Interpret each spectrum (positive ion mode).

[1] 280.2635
133.1010 -> I=4 (C10H13+ (loss of C8H21NO)); 135.1167 -> I=6 (C10H15+ (loss of C8H19NO)); 147.1167 -> I=7 (C11H15+ (loss of C7H19NO)); 149.1324 -> I=10 (C11H17+ (loss of C7H17NO)); 161.1325 -> I=9; 163.1481 -> I=8 (C12H19+ (loss of C6H15NO)); 165.1637 -> I=5 (C12H21+ (loss of C6H13NO)); 175.1481 -> I=9; 179.1795 -> I=5 (C13H23+ (loss of C5H11NO)); 184.1693 -> I=4; 189.1637 -> I=7; 221.2263 -> I=5 (C16H29+ (loss of C2H5NO)); 245.2263 -> I=91 (C18H29+ (loss of H2O + NH3)); 246.2297 -> I=21; 263.2368 -> I=100 (C18H31O+ (loss of NH3)); 264.2402 -> I=27; 265.0194 -> I=31; 266.9990 -> I=20
Interpretation: The ion is C18H34NO+. (p = 0.99). Elutes at 500 s.

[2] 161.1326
105.0697 -> I=13 (C8H9+ (loss of C4H8)); 114.8620 -> I=2; 119.0853 -> I=23 (C9H11+ (loss of C3H6)); 133.1010 -> I=24 (C10H13+ (loss of C2H4)); 135.9079 -> I=3; 150.1640 -> I=2; 161.1324 -> I=100 (precursor)
Interpretation: The ion is C12H17+. (p = 1.00). Elutes at 499 s.

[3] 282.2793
135.1169 -> I=15 (C10H15+ (loss of C8H21NO)); 142.1228 -> I=5 (C8H16NO+ (loss of C10H20)); 149.1326 -> I=20 (C11H17+ (loss of C7H19NO)); 151.1483 -> I=5 (C11H19+ (loss of C7H17NO)); 153.1276 -> I=5 (C10H17O+ (loss of C8H19N)); 156.1384 -> I=5 (C9H18NO+ (loss of C9H18)); 163.1482 -> I=16; 177.1639 -> I=12; 184.1697 -> I=5 (C11H22NO+ (loss of C7H14)); 191.1795 -> I=9; 198.1853 -> I=5 (C12H24NO+ (loss of C6H12)); 212.2010 -> I=5 (C13H26NO+ (loss of C5H10)); 226.2169 -> I=5 (C14H28NO+ (loss of C4H8)); 247.2421 -> I=100 (C18H31+ (loss of H2O + NH3)); 248.2455 -> I=17; 265.2527 -> I=75 (C18H33O+ (loss of NH3)); 266.2561 -> I=15; 282.2791 -> I=5 (precursor)
Interpretation: The ion is C18H36NO+. Likely class: Fatty Acyls. (p = 1.00). Elutes at 538 s.

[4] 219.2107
69.0697 -> I=5 (C5H9+ (loss of C11H18)); 79.0540 -> I=3 (C6H7+ (loss of C10H20)); 81.0696 -> I=13 (C6H9+ (loss of C10H18)); 83.0852 -> I=5 (C6H11+ (loss of C10H16)); 93.0696 -> I=15 (C7H9+ (loss of C9H18)); 95.0853 -> I=15 (C7H11+ (loss of C9H16)); 97.1010 -> I=4 (C7H13+ (loss of C9H14)); 107.0854 -> I=22 (C8H11+ (loss of C8H16)); 109.1010 -> I=12 (C8H13+ (loss of C8H14)); 121.1011 -> I=31 (C9H13+ (loss of C7H14)); 123.1167 -> I=9 (C9H15+ (loss of C7H12)); 135.1168 -> I=48 (C10H15+ (loss of C6H12)); 137.1323 -> I=9 (C10H17+ (loss of C6H10)); 149.1325 -> I=41 (C11H17+ (loss of C5H10)); 151.1478 -> I=3 (C11H19+ (loss of C5H8)); 163.1481 -> I=30 (C12H19+ (loss of C4H8)); 177.1637 -> I=10 (C13H21+ (loss of C3H6)); 219.2106 -> I=100 (precursor)
Interpretation: The ion is C16H27+. (p = 1.00). Elutes at 513 s.

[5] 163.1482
107.0852 -> I=31 (C8H11+ (loss of C4H8)); 121.1010 -> I=23 (C9H13+ (loss of C3H6)); 135.1164 -> I=5 (C10H15+ (loss of C2H4)); 163.1480 -> I=100 (precursor)
Interpretation: The ion is C12H19+. (p = 0.99). Elutes at 514 s.

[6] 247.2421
81.0696 -> I=17 (C6H9+ (loss of C12H22)); 83.0853 -> I=7 (C6H11+ (loss of C12H20)); 93.0696 -> I=19 (C7H9+ (loss of C11H22)); 95.0853 -> I=24 (C7H11+ (loss of C11H20)); 97.1009 -> I=6 (C7H13+ (loss of C11H18)); 107.0853 -> I=26 (C8H11+ (loss of C10H20)); 109.1010 -> I=17 (C8H13+ (loss of C10H18)); 121.1011 -> I=41 (C9H13+ (loss of C9H18)); 123.1167 -> I=9 (C9H15+ (loss of C9H16)); 135.1168 -> I=59 (C10H15+ (loss of C8H16)); 137.1325 -> I=6 (C10H17+ (loss of C8H14)); 149.1324 -> I=48 (C11H17+ (loss of C7H14)); 163.1481 -> I=30 (C12H19+ (loss of C6H12)); 165.1637 -> I=6 (C12H21+ (loss of C6H10)); 177.1638 -> I=18 (C13H21+ (loss of C5H10)); 191.1793 -> I=18 (C14H23+ (loss of C4H8)); 205.1948 -> I=7 (C15H25+ (loss of C3H6)); 247.2419 -> I=100 (precursor)
Interpretation: The ion is C18H31+. Possibly formed in the source. (p = 1.00) May be an in-source fragment of scan 3. Elutes at 538 s.

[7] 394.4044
109.1009 -> I=4 (C8H13+); 120.0633 -> I=3; 156.1747 -> I=100 (C10H22N+); 256.2644 -> I=14; 292.8140 -> I=3; 375.7261 -> I=3; 394.4040 -> I=26 (precursor)
Interpretation: The ion is C26H52NO+. (p = 0.93). Elutes at 603 s.

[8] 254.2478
135.1169 -> I=12 (C10H15+ (loss of C6H17NO)); 137.1325 -> I=5 (C10H17+ (loss of C6H15NO)); 139.1117 -> I=4; 142.1227 -> I=4 (C8H16NO+ (loss of C8H16)); 149.1325 -> I=19; 153.1273 -> I=4; 156.1384 -> I=3; 163.1482 -> I=14; 167.1432 -> I=3; 170.1539 -> I=3; 177.1639 -> I=4; 184.1697 -> I=4; 198.1852 -> I=3; 219.2107 -> I=100 (C16H27+ (loss of H2O + NH3)); 220.2142 -> I=9; 237.2213 -> I=71 (C16H29O+ (loss of NH3)); 238.2247 -> I=8; 254.2479 -> I=6 (precursor)
Interpretation: The ion is C16H32NO+. Likely class: Fatty Acyls. (p = 1.00). Elutes at 513 s.

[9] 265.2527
69.0696 -> I=22 (C5H9+ (loss of C13H24O)); 81.0696 -> I=19 (C6H9+ (loss of C12H24O)); 83.0853 -> I=30 (C6H11+ (loss of C12H22O)); 95.0853 -> I=25 (C7H11+ (loss of C11H22O)); 97.0646 -> I=12 (C6H9O+ (loss of C12H24)); 97.1009 -> I=33 (C7H13+ (loss of C11H20O)); 107.0854 -> I=8 (C8H11+ (loss of C10H22O)); 109.1009 -> I=17 (C8H13+ (loss of C10H20O)); 111.0803 -> I=16 (C7H11O+ (loss of C11H22)); 111.1168 -> I=13 (C8H15+ (loss of C10H18O)); 121.1010 -> I=15 (C9H13+ (loss of C9H20O)); 123.1167 -> I=9 (C9H15+ (loss of C9H18O)); 125.0962 -> I=9 (C8H13O+ (loss of C10H20)); 135.1168 -> I=17 (C10H15+ (loss of C8H18O)); 149.1324 -> I=11 (C11H17+ (loss of C7H16O)); 163.1481 -> I=9 (C12H19+ (loss of C6H14O)); 247.2419 -> I=20 (C18H31+ (loss of H2O)); 265.2523 -> I=100 (precursor)
Interpretation: The ion is C18H33O+. Likely class: Fatty Acyls. (p = 1.00). Elutes at 538 s.

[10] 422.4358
111.1172 -> I=6 (C8H15+); 135.1730 -> I=6; 165.0190 -> I=6; 184.2059 -> I=100 (C12H26N+); 250.9844 -> I=6; 256.2631 -> I=20 (C16H34NO+ (loss of C12H22)); 260.8456 -> I=7; 275.8237 -> I=6; 422.4326 -> I=40 (precursor)
Interpretation: The ion is C28H56NO+. (p = 0.98). Elutes at 683 s.

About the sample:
Species: Cyanobacteria
Instrument: LTQ Orbitrap Elite
Preparation in this study: LTQ Orbitrap Elite, high-resolution Orbitrap readout; targeted and DDA MS2 and MS3 with HCD and CID fragmentation.
Sample metadata: material: toronamide; run type: standard; method: DDA MS3
Dataset: Toronamide high-resolution MS2 and MS3
